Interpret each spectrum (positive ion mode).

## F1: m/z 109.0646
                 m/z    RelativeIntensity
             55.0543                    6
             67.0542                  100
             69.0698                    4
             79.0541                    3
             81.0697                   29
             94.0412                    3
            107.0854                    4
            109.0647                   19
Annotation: Likely formula C7H8O ([M+H]+, ion C7H9O+). Confidence 0.99. Elutes at 18.6 min.
Peak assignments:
- 55.0543 C4H7+
- 67.0542 C5H7+
- 81.0697 C6H9+
- 109.0647 C7H9O+ (precursor)

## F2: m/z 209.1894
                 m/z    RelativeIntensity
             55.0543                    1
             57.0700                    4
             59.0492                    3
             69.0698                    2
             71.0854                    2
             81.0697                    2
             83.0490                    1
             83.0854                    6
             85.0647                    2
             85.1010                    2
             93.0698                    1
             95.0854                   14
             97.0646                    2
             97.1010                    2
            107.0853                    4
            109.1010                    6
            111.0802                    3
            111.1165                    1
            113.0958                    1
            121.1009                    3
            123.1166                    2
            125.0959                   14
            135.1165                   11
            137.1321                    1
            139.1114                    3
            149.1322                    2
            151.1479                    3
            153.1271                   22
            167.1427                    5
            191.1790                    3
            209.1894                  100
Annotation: Composition C14H25O+; not identified further. Confidence 1.00. Elutes at 18.6 min.
Peak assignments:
- 57.0700 C4H9+
- 59.0492 C3H7O+
- 69.0698 C5H9+
- 71.0854 C5H11+
- 81.0697 C6H9+
- 83.0854 C6H11+
- 85.0647 C5H9O+
- 85.1010 C6H13+
- 93.0698 C7H9+
- 95.0854 C7H11+
- 97.0646 C6H9O+
- 97.1010 C7H13+
- 107.0853 C8H11+
- 109.1010 C8H13+
- 111.0802 C7H11O+
- 121.1009 C9H13+
- 123.1166 C9H15+
- 125.0959 C8H13O+
- 135.1165 C10H15+
- 137.1321 C10H17+
- 139.1114 C9H15O+
- 149.1322 C11H17+
- 151.1479 C11H19+
- 153.1271 C10H17O+
- 167.1427 C11H19O+
- 191.1790 C14H23+
- 209.1894 C14H25O+ (precursor)
Structure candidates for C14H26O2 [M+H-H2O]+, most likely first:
- 0.30 2,4,7,9-Tetramethyl-5-decyne-4,7-diol, CC(C)CC(C)(O)C#CC(C)(O)CC(C)C
- 0.70 something else

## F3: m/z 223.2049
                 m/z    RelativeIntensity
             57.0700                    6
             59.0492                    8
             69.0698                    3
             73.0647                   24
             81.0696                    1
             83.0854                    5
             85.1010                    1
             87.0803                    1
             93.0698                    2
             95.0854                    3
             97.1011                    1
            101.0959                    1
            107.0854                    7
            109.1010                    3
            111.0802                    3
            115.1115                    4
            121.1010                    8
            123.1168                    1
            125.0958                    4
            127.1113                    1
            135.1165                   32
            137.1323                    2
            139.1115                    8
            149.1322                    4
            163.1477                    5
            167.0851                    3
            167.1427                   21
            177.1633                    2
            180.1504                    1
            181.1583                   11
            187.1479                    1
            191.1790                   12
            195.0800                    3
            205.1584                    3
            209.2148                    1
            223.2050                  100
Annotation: Likely formula C15H26O ([M+H]+, ion C15H27O+). Confidence 0.82. Elutes at 18.7 min.
Peak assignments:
- 57.0700 C4H9+
- 59.0492 C3H7O+
- 69.0698 C5H9+
- 73.0647 C4H9O+
- 81.0696 C6H9+
- 83.0854 C6H11+
- 93.0698 C7H9+
- 95.0854 C7H11+
- 107.0854 C8H11+
- 109.1010 C8H13+
- 111.0802 C7H11O+
- 115.1115 C7H15O+
- 121.1010 C9H13+
- 123.1168 C9H15+
- 125.0958 C8H13O+
- 135.1165 C10H15+
- 137.1323 C10H17+
- 139.1115 C9H15O+
- 149.1322 C11H17+
- 163.1477 C12H19+
- 167.1427 C11H19O+
- 177.1633 C13H21+
- 181.1583 C12H21O+
- 191.1790 C14H23+
- 223.2050 C15H27O+ (precursor)

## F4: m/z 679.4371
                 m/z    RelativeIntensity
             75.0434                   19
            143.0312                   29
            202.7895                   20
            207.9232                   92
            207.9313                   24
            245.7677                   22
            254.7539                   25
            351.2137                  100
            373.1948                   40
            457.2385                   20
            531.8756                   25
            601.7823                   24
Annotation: No confident match or formula. Elutes at 18.7 min.

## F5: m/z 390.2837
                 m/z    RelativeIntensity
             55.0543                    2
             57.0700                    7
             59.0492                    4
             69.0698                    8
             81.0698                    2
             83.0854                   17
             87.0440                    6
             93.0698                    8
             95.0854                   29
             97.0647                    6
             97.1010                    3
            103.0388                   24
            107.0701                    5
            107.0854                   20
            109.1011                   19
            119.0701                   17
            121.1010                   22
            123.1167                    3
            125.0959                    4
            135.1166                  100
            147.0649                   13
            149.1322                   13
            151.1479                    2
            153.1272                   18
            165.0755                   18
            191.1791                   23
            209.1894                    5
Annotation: Likely formula C20H36O6 ([M+NH4]+, ion C20H40NO6+). Confidence 0.98. Elutes at 18.7 min.
Peak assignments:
- 57.0700 C4H9+
- 59.0492 C3H7O+
- 69.0698 C5H9+
- 83.0854 C6H11+
- 87.0440 C4H7O2+
- 93.0698 C7H9+
- 95.0854 C7H11+
- 97.0647 C6H9O+
- 103.0388 C4H7O3+
- 107.0701 C4H11O3+
- 107.0854 C8H11+
- 109.1011 C8H13+
- 119.0701 C5H11O3+
- 121.1010 C9H13+
- 125.0959 C8H13O+
- 135.1166 C10H15+
- 147.0649 C6H11O4+
- 149.1322 C11H17+
- 153.1272 C10H17O+
- 165.0755 C6H13O5+
- 191.1791 C14H23+
- 209.1894 C14H25O+

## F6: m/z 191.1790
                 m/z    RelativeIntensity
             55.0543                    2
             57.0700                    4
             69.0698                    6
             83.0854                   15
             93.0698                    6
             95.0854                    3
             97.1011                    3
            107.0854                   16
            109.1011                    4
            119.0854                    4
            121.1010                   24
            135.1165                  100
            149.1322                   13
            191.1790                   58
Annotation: Composition C14H23+; not identified further. Possibly formed in the source. Confidence 1.00. Elutes at 18.7 min.
Peak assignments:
- 69.0698 C5H9+
- 83.0854 C6H11+
- 93.0698 C7H9+
- 107.0854 C8H11+
- 109.1011 C8H13+
- 121.1010 C9H13+
- 135.1165 C10H15+
- 149.1322 C11H17+
- 191.1790 C14H23+ (precursor)

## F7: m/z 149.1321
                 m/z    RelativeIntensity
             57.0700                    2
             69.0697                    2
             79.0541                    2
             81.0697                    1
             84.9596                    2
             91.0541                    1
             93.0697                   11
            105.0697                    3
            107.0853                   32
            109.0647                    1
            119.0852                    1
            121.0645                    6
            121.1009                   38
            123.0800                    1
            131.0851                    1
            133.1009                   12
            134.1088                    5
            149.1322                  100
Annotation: Composition C11H17+; not identified further. Confidence 1.00. Elutes at 18.6 min.
Peak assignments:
- 57.0700 C4H9+
- 69.0697 C5H9+
- 79.0541 C6H7+
- 93.0697 C7H9+
- 105.0697 C8H9+
- 107.0853 C8H11+
- 121.1009 C9H13+
- 133.1009 C10H13+
- 134.1088 C10H14+•
- 149.1322 C11H17+ (precursor)

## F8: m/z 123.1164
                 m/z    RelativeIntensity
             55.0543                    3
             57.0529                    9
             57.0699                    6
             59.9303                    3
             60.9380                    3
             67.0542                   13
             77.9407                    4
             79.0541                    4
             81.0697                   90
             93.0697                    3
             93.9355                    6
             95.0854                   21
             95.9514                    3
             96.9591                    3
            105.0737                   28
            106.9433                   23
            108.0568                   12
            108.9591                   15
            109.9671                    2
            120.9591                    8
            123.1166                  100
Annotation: Composition C9H15+; not identified further. Confidence 0.99. Elutes at 18.7 min.
Peak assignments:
- 57.0699 C4H9+
- 67.0542 C5H7+
- 79.0541 C6H7+
- 81.0697 C6H9+
- 95.0854 C7H11+
- 123.1166 C9H15+ (precursor)

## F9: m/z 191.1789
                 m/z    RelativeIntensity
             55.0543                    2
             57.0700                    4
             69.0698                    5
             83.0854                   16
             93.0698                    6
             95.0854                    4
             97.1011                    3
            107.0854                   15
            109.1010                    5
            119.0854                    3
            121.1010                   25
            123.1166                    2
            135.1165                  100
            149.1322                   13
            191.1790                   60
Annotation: Composition C14H23+; not identified further. Confidence 1.00. Elutes at 18.6 min.
Peak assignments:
- 69.0698 C5H9+
- 83.0854 C6H11+
- 93.0698 C7H9+
- 95.0854 C7H11+
- 107.0854 C8H11+
- 109.1010 C8H13+
- 121.1010 C9H13+
- 135.1165 C10H15+
- 149.1322 C11H17+
- 191.1790 C14H23+ (precursor)

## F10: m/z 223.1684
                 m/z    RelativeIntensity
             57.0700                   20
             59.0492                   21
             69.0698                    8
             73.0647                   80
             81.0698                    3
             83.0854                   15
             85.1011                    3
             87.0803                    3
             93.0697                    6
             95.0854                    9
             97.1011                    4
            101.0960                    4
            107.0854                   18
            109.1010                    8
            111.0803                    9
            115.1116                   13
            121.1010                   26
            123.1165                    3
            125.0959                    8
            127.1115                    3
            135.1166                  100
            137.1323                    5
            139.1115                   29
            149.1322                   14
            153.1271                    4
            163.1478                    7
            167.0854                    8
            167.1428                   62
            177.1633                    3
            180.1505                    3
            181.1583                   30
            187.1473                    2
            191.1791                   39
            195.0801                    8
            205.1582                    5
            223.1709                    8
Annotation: Composition C14H23O2+; not identified further. Confidence 0.99. Elutes at 18.6 min.
Peak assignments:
- 57.0700 C4H9+
- 59.0492 C3H7O+
- 69.0698 C5H9+
- 73.0647 C4H9O+
- 83.0854 C6H11+
- 93.0697 C7H9+
- 95.0854 C7H11+
- 101.0960 C6H13O+
- 107.0854 C8H11+
- 109.1010 C8H13+
- 111.0803 C7H11O+
- 115.1116 C7H15O+
- 121.1010 C9H13+
- 125.0959 C8H13O+
- 135.1166 C10H15+
- 137.1323 C10H17+
- 139.1115 C9H15O+
- 149.1322 C11H17+
- 163.1478 C12H19+
- 167.1428 C11H19O+
- 181.1583 C12H21O+
- 205.1582 C14H21O+
- 223.1709 C14H23O2+ (precursor)

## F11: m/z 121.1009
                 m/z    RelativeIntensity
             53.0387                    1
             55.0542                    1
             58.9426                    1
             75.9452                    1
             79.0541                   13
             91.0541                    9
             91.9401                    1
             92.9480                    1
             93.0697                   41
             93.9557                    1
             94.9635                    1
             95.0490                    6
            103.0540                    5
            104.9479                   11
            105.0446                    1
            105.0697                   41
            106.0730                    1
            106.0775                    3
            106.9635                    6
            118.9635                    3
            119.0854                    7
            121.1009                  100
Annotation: Composition C9H13+; not identified further. Confidence 1.00. Elutes at 18.6 min.
Peak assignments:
- 79.0541 C6H7+
- 91.0541 C7H7+
- 93.0697 C7H9+
- 105.0697 C8H9+
- 121.1009 C9H13+ (precursor)

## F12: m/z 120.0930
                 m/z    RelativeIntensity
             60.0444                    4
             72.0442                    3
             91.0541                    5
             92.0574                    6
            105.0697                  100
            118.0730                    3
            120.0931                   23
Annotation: Unknown. Elutes at 18.6 min.

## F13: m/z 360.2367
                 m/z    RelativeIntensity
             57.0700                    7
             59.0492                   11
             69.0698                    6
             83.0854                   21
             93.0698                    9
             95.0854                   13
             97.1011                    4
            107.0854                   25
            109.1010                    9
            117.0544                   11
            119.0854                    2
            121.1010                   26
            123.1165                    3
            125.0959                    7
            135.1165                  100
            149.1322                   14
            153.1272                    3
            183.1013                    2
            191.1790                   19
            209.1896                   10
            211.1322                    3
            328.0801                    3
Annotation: Likely formula C18H30O6 ([M+NH4]+, ion C18H34NO6+). This ion alone may not settle the call. Confidence 0.90. Elutes at 18.6 min.
Peak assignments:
- 57.0700 C4H9+
- 59.0492 C3H7O+
- 69.0698 C5H9+
- 83.0854 C6H11+
- 93.0698 C7H9+
- 95.0854 C7H11+
- 107.0854 C8H11+
- 109.1010 C8H13+
- 117.0544 C5H9O3+
- 121.1010 C9H13+
- 125.0959 C8H13O+
- 135.1165 C10H15+
- 149.1322 C11H17+
- 191.1790 C14H23+
- 209.1896 C14H25O+

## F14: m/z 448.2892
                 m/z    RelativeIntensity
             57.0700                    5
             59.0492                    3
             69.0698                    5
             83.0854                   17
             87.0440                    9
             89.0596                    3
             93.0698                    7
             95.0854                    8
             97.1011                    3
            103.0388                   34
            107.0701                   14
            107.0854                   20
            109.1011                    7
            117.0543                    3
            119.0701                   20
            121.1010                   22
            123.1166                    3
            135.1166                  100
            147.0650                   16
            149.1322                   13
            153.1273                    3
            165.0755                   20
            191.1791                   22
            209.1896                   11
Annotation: Likely formula C22H38O8 ([M+NH4]+, ion C22H42NO8+). Confidence 0.93. Elutes at 18.7 min.
Peak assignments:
- 57.0700 C4H9+
- 69.0698 C5H9+
- 83.0854 C6H11+
- 87.0440 C4H7O2+
- 93.0698 C7H9+
- 95.0854 C7H11+
- 103.0388 C4H7O3+
- 107.0701 C4H11O3+
- 107.0854 C8H11+
- 109.1011 C8H13+
- 119.0701 C5H11O3+
- 121.1010 C9H13+
- 135.1166 C10H15+
- 147.0650 C6H11O4+
- 149.1322 C11H17+
- 165.0755 C6H13O5+
- 191.1791 C14H23+
- 209.1896 C14H25O+

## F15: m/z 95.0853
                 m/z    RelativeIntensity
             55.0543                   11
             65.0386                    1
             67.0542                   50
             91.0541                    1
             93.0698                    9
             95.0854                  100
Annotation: Composition C7H11+; not identified further. Confidence 1.00. Elutes at 18.6 min.
Peak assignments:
- 55.0543 C4H7+
- 67.0542 C5H7+
- 95.0854 C7H11+ (precursor)

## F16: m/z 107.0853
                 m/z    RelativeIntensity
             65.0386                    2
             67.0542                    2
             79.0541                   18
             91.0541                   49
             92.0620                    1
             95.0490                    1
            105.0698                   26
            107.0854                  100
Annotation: Composition C8H11+; not identified further. Confidence 1.00. Elutes at 18.6 min.
Peak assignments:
- 65.0386 C5H5+
- 79.0541 C6H7+
- 91.0541 C7H7+
- 107.0854 C8H11+ (precursor)

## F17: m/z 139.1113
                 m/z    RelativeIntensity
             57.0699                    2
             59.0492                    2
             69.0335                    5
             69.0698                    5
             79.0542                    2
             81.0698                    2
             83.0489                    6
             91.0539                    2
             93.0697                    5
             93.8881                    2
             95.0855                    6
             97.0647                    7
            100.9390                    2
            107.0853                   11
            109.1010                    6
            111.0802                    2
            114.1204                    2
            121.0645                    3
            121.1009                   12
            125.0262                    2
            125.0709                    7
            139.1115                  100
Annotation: Composition C9H15O+; not identified further. Confidence 1.00. Elutes at 18.7 min.
Peak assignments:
- 57.0699 C4H9+
- 59.0492 C3H7O+
- 69.0335 C4H5O+
- 69.0698 C5H9+
- 79.0542 C6H7+
- 81.0698 C6H9+
- 83.0489 C5H7O+
- 91.0539 C7H7+
- 93.0697 C7H9+
- 95.0855 C7H11+
- 97.0647 C6H9O+
- 107.0853 C8H11+
- 109.1010 C8H13+
- 111.0802 C7H11O+
- 121.1009 C9H13+
- 139.1115 C9H15O+ (precursor)

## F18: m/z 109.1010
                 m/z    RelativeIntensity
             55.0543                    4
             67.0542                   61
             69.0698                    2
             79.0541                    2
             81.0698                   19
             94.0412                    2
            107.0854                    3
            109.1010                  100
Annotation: Composition C8H13+; not identified further. Confidence 1.00. Elutes at 18.6 min.
Peak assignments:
- 55.0543 C4H7+
- 67.0542 C5H7+
- 81.0698 C6H9+
- 109.1010 C8H13+ (precursor)

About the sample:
Instrument: Q Exactive HF
This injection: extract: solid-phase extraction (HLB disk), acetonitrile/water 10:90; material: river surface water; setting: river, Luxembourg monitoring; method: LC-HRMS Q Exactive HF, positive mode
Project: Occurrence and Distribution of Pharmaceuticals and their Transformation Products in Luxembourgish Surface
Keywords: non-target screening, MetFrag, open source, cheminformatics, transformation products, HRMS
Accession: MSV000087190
